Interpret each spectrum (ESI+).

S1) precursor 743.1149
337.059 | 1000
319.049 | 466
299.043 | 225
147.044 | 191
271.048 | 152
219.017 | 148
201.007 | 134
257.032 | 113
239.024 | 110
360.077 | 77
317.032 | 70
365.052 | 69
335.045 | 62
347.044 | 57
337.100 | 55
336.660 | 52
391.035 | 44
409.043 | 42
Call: No confident match or formula. Elutes at 319 s.

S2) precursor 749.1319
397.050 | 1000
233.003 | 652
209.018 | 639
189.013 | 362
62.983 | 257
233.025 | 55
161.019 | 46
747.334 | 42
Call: Unknown. Elutes at 319 s.

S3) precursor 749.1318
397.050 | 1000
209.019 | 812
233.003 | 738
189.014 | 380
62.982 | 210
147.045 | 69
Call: Not annotated. Elutes at 322 s.

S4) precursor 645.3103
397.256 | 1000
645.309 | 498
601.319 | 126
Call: No confident match or formula. Elutes at 323 s.

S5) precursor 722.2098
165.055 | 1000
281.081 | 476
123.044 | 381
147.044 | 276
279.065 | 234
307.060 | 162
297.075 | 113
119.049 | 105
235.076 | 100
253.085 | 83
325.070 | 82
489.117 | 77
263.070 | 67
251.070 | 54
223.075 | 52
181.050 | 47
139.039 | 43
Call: Likely formula C36H32O15 ([M+NH4]+, ion C36H36NO15+). Elutes at 324 s.
Annotated peaks: 119.049 C8H7O+; 123.044 C7H7O2+; 139.039 C7H7O3+; 147.044 C9H7O2+; 165.055 C9H9O3+; 181.050 C9H9O4+; 223.075 C15H11O2+; 235.076 C16H11O2+; 251.070 C16H11O3+; 263.070 C17H11O3+; 279.065 C17H11O4+; 281.081 C17H13O4+; 297.075 C17H13O5+; 307.060 C18H11O5+; 325.070 C18H13O6+; 489.117 C27H21O9+

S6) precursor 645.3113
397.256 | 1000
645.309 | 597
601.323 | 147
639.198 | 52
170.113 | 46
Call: Unassigned. Elutes at 324 s.

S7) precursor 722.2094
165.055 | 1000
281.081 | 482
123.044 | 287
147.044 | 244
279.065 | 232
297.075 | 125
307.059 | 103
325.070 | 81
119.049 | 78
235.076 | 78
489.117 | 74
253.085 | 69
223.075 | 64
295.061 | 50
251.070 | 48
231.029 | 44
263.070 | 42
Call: Likely formula C36H32O15 ([M+NH4]+, ion C36H36NO15+). Elutes at 325 s.
Annotated peaks: 119.049 C8H7O+; 123.044 C7H7O2+; 147.044 C9H7O2+; 165.055 C9H9O3+; 231.029 C12H7O5+; 235.076 C16H11O2+; 251.070 C16H11O3+; 253.085 C16H13O3+; 263.070 C17H11O3+; 279.065 C17H11O4+; 281.081 C17H13O4+; 295.061 C17H11O5+; 297.075 C17H13O5+; 307.059 C18H11O5+; 325.070 C18H13O6+; 489.117 C27H21O9+

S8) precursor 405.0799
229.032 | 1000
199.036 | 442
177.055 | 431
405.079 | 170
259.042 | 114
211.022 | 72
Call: Likely formula C17H18O10 ([M+Na]+, ion C17H18NaO10+). Elutes at 325 s.
Ranked candidates for C17H18O10 [M+Na]+: COC(=O)C(CC(=O)O)C(OC(=O)C=Cc1ccc(O)c(OC)c1)C(=O)O (in silico) 0.09; COC(=O)C(O)C1OC(=O)C(O)C1OC(=O)C=Cc1ccc(O)c(OC)c1 0.04; not listed 0.87
Annotated peaks: 177.055 C10H9O3+; 199.036 C10H8NaO3+; 211.022 C7H8NaO6+; 229.032 C7H10NaO7+; 259.042 C8H12NaO8+; 405.079 C17H18NaO10+ precursor

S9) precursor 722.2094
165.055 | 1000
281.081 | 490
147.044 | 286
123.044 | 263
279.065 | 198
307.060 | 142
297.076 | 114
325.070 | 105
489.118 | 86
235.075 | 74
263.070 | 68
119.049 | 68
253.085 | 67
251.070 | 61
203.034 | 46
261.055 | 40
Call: Likely formula C36H32O15 ([M+NH4]+, ion C36H36NO15+). Elutes at 326 s.
Annotated peaks: 119.049 C8H7O+; 123.044 C7H7O2+; 147.044 C9H7O2+; 165.055 C9H9O3+; 203.034 C11H7O4+; 235.075 C16H11O2+; 251.070 C16H11O3+; 261.055 C17H9O3+; 263.070 C17H11O3+; 279.065 C17H11O4+; 281.081 C17H13O4+; 297.076 C17H13O5+; 307.060 C18H11O5+; 325.070 C18H13O6+; 489.118 C27H21O9+

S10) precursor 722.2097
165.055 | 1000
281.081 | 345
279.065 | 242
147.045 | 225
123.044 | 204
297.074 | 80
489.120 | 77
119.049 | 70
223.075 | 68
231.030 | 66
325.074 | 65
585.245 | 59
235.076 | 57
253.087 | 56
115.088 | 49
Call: Likely formula C36H32O15 ([M+NH4]+, ion C36H36NO15+). Elutes at 327 s.
Annotated peaks: 119.049 C8H7O+; 123.044 C7H7O2+; 147.045 C9H7O2+; 165.055 C9H9O3+; 223.075 C15H11O2+; 231.030 C12H7O5+; 235.076 C16H11O2+; 253.087 C16H13O3+; 279.065 C17H11O4+; 281.081 C17H13O4+; 489.120 C27H21O9+

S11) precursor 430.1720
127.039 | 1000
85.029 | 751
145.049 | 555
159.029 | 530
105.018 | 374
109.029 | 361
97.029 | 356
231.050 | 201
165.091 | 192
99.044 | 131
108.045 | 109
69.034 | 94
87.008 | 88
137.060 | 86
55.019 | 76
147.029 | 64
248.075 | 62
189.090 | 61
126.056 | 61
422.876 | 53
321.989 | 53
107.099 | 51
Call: Likely formula C19H24O10 ([M+NH4]+, ion C19H28NO10+). Elutes at 335 s.
Ranked candidates for C19H24O10 [M+NH4]+: C=CCc1ccc(OC2OC(COC(=O)CC(=O)O)C(O)C(O)C2O)c(OC)c1 0.26; not listed 0.74
Annotated peaks: 55.019 C3H3O+; 69.034 C4H5O+; 85.029 C4H5O2+; 87.008 C3H3O3+; 97.029 C5H5O2+; 99.044 C5H7O2+; 105.018 C3H5O4+; 109.029 C6H5O2+; 127.039 C6H7O3+; 137.060 C8H9O2+; 145.049 C6H9O4+; 147.029 C5H7O5+; 159.029 C6H7O5+; 165.091 C10H13O2+; 231.050 C9H11O7+

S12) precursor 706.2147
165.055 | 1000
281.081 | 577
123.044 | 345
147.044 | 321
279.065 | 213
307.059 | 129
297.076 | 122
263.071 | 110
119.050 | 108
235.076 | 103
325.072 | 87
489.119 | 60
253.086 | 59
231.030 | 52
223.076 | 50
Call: Likely formula C36H32O14 ([M+NH4]+, ion C36H36NO14+). Elutes at 338 s.
Annotated peaks: 119.050 C8H7O+; 123.044 C7H7O2+; 147.044 C9H7O2+; 165.055 C9H9O3+; 223.076 C15H11O2+; 231.030 C12H7O5+; 235.076 C16H11O2+; 253.086 C16H13O3+; 263.071 C17H11O3+; 279.065 C17H11O4+; 281.081 C17H13O4+; 297.076 C17H13O5+; 325.072 C18H13O6+; 489.119 C27H21O9+

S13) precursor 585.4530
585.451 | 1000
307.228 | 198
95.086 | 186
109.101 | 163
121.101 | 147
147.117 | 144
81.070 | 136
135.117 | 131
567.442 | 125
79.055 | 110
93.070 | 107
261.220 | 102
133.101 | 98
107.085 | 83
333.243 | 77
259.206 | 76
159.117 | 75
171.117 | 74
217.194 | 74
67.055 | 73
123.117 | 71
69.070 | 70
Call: The ion is C37H61O5+. Elutes at 338 s.
Annotated peaks: 67.055 C5H7+; 69.070 C5H9+; 79.055 C6H7+; 81.070 C6H9+; 93.070 C7H9+; 95.086 C7H11+; 107.085 C8H11+; 109.101 C8H13+; 121.101 C9H13+; 123.117 C9H15+; 133.101 C10H13+; 135.117 C10H15+; 147.117 C11H15+; 159.117 C12H15+; 171.117 C13H15+; 259.206 C18H27O+; 307.228 C19H31O3+; 333.243 C21H33O3+; 567.442 C37H59O4+; 585.451 C37H61O5+ precursor

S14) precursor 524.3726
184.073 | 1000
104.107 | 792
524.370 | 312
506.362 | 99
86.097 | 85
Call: lysophosphatidylcholine; LPC 18:0; C26H54NO7P; [M+H]+. Branching and the place of the chain on the backbone are not determined. Elutes at 338 s.
Annotated peaks: 86.097 C5H12N+; 104.107 C5H14NO+; 184.073 C5H15NO4P+; 506.362 C26H53NO6P+; 524.370 C26H55NO7P+ precursor

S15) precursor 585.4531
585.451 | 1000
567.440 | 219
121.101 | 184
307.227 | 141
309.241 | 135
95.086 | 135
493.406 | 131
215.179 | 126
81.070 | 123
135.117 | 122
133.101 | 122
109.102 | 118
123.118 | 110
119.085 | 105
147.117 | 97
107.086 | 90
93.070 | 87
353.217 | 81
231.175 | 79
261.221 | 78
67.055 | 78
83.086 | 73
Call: The ion is C37H61O5+. Elutes at 339 s.
Annotated peaks: 67.055 C5H7+; 81.070 C6H9+; 83.086 C6H11+; 93.070 C7H9+; 95.086 C7H11+; 107.086 C8H11+; 109.102 C8H13+; 119.085 C9H11+; 121.101 C9H13+; 123.118 C9H15+; 133.101 C10H13+; 135.117 C10H15+; 147.117 C11H15+; 215.179 C16H23+; 231.175 C16H23O+; 261.221 C18H29O+; 307.227 C19H31O3+; 493.406 C34H53O2+; 567.440 C37H59O4+; 585.451 C37H61O5+ precursor

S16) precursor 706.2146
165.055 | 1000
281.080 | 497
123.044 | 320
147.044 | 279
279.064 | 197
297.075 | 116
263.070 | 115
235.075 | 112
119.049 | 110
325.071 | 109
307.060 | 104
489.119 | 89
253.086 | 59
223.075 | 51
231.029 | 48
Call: Likely formula C36H32O14 ([M+NH4]+, ion C36H36NO14+). Elutes at 339 s.
Annotated peaks: 119.049 C8H7O+; 123.044 C7H7O2+; 147.044 C9H7O2+; 165.055 C9H9O3+; 223.075 C15H11O2+; 231.029 C12H7O5+; 235.075 C16H11O2+; 253.086 C16H13O3+; 263.070 C17H11O3+; 281.080 C17H13O4+; 297.075 C17H13O5+; 307.060 C18H11O5+; 325.071 C18H13O6+; 489.119 C27H21O9+

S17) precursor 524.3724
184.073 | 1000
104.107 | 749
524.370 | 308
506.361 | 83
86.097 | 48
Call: Fragments are those of a lysophosphatidylcholine. Mass fits LPC 18:0, C26H54NO7P, as [M+H]+. Elutes at 339 s.
Annotated peaks: 86.097 C5H12N+; 104.107 C5H14NO+; 184.073 C5H15NO4P+; 506.361 C26H53NO6P+; 524.370 C26H55NO7P+ precursor

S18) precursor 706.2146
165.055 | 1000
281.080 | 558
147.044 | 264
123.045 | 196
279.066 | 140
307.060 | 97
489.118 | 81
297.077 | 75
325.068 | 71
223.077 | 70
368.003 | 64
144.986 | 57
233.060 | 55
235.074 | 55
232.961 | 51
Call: Likely formula C36H32O14 ([M+NH4]+, ion C36H36NO14+). Elutes at 340 s.
Annotated peaks: 123.045 C7H7O2+; 147.044 C9H7O2+; 165.055 C9H9O3+; 233.060 C16H9O2+; 279.066 C17H11O4+; 281.080 C17H13O4+; 297.077 C17H13O5+; 307.060 C18H11O5+; 489.118 C27H21O9+

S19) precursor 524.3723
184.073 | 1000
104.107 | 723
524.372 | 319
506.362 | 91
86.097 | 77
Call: Lipid: LPC 18:0 (C26H54NO7P, [M+H]+). Elutes at 340 s.
Annotated peaks: 86.097 C5H12N+; 104.107 C5H14NO+; 184.073 C5H15NO4P+; 506.362 C26H53NO6P+; 524.372 C26H55NO7P+ precursor

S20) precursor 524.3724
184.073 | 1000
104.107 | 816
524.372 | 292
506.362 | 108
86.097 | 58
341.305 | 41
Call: LPC 18:0, C26H54NO7P, [M+H]+; lysophosphatidylcholine by its class-specific fragments. Branching and the place of the chain on the backbone are not determined. Elutes at 341 s.
Annotated peaks: 86.097 C5H12N+; 104.107 C5H14NO+; 184.073 C5H15NO4P+; 341.305 C21H41O3+; 506.362 C26H53NO6P+; 524.372 C26H55NO7P+ precursor

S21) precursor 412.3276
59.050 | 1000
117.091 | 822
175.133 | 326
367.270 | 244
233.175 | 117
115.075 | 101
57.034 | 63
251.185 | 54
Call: Likely formula C20H42O7 ([M+NH4]+, ion C20H46NO7+). Class: Organooxygen compounds. Elutes at 343 s.
Ranked candidates for C20H42O7 [M+NH4]+: CCOC(C)COC(C)COC(C)COC(C)COC(C)COC(C)CO 0.24; CCOCC(C)OCC(C)OCC(C)OCC(C)OCC(C)OCC(C)O 0.20; not listed 0.56
Annotated peaks: 57.034 C3H5O+; 59.050 C3H7O+; 115.075 C6H11O2+; 117.091 C6H13O2+; 175.133 C9H19O3+; 251.185 C12H27O5+; 367.270 C18H39O7+

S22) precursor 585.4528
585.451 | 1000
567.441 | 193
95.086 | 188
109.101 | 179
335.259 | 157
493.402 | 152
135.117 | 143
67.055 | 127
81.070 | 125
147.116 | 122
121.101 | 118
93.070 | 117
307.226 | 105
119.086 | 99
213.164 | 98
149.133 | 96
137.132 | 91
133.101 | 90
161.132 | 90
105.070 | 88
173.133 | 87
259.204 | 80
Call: The ion is C37H61O5+. Class: Glycerolipids. Elutes at 343 s.
Annotated peaks: 67.055 C5H7+; 81.070 C6H9+; 93.070 C7H9+; 95.086 C7H11+; 105.070 C8H9+; 109.101 C8H13+; 119.086 C9H11+; 121.101 C9H13+; 133.101 C10H13+; 135.117 C10H15+; 137.132 C10H17+; 147.116 C11H15+; 149.133 C11H17+; 161.132 C12H17+; 173.133 C13H17+; 213.164 C16H21+; 307.226 C19H31O3+; 335.259 C21H35O3+; 567.441 C37H59O4+; 585.451 C37H61O5+ precursor

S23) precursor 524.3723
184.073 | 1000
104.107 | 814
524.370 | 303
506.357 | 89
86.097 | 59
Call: [M+H]+ of LPC 18:0, C26H54NO7P (rule-based lipid annotation). Elutes at 344 s.
Annotated peaks: 86.097 C5H12N+; 104.107 C5H14NO+; 184.073 C5H15NO4P+; 524.370 C26H55NO7P+ precursor

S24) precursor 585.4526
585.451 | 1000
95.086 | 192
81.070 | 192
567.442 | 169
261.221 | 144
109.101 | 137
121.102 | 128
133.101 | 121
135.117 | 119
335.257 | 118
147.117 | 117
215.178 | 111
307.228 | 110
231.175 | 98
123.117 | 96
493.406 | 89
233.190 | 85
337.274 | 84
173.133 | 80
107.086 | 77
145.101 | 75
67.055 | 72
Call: The ion is C37H61O5+. Class: Glycerolipids. Elutes at 344 s.
Annotated peaks: 67.055 C5H7+; 81.070 C6H9+; 95.086 C7H11+; 107.086 C8H11+; 109.101 C8H13+; 121.102 C9H13+; 123.117 C9H15+; 133.101 C10H13+; 135.117 C10H15+; 145.101 C11H13+; 147.117 C11H15+; 173.133 C13H17+; 231.175 C16H23O+; 233.190 C16H25O+; 261.221 C18H29O+; 307.228 C19H31O3+; 335.257 C21H35O3+; 337.274 C21H37O3+; 493.406 C34H53O2+; 567.442 C37H59O4+; 585.451 C37H61O5+ precursor

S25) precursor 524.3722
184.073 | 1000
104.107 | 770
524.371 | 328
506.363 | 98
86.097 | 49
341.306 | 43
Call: [M+H]+ of LPC 18:0, C26H54NO7P (rule-based lipid annotation). Elutes at 345 s.
Annotated peaks: 86.097 C5H12N+; 104.107 C5H14NO+; 184.073 C5H15NO4P+; 341.306 C21H41O3+; 506.363 C26H53NO6P+; 524.371 C26H55NO7P+ precursor

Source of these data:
Species: Tradescantia pallida
Mass spectrometer: Orbitrap Fusion
Material: leaf
Setting: botanical garden, adult live plants
Study: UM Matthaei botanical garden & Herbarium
Keywords: Plant peptides
